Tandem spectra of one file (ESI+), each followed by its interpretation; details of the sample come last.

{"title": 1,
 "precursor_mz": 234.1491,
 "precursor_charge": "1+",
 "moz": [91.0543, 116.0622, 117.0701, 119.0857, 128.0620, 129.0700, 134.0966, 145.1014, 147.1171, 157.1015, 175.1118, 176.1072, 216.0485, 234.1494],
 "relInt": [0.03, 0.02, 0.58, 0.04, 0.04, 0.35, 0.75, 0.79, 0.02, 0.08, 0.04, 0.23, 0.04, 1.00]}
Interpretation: Composition C14H20NO2+; not identified further. Estimated probability 0.96. Retention time: 590 s.
Peak assignments: 91.0543 C7H7+ | 117.0701 C9H9+ | 119.0857 C9H11+ | 129.0700 C10H9+ | 134.0966 C9H12N+ | 145.1014 C11H13+ (C3H7NO2 lost) | 157.1015 C12H13+ (C2H7NO2 lost) | 175.1118 C12H15O+ (C2H5NO lost) | 176.1072 C11H14NO+ (C3H6O lost) | 234.1494 C14H20NO2+ precursor

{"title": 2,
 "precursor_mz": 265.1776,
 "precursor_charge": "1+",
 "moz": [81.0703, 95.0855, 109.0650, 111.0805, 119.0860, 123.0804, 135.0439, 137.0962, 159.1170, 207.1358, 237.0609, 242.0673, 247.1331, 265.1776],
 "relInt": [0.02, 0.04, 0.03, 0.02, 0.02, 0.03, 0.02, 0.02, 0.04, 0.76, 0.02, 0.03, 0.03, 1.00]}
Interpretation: Composition C14H26NaO3+; not identified further. Estimated probability 0.94. Retention time: 606 s.
Peak assignments: 95.0855 C7H11+ | 109.0650 C7H9O+ | 123.0804 C8H11O+ | 159.1170 C12H15+ | 207.1358 C11H20NaO2+ (C3H6O lost) | 265.1776 C14H26NaO3+ precursor

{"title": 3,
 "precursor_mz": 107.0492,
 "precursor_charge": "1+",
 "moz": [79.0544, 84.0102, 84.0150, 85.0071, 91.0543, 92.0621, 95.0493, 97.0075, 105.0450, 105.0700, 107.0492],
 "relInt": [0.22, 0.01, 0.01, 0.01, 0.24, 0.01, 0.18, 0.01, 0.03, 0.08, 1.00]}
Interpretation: Tentative: Benzaldehyde (C7H6O, [M+H]+), O=Cc1ccccc1, or a close isomer. Compound class: Benzenoids / Benzene and substituted derivatives. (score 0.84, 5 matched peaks). Retention time: 623 s.
Peak assignments: 79.0544 C6H7+ (CO lost)

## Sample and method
Mass spectrometer: Q Exactive
Method: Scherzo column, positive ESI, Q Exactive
Run type: blank
Dataset: Tomato Endophyte Positive Mode
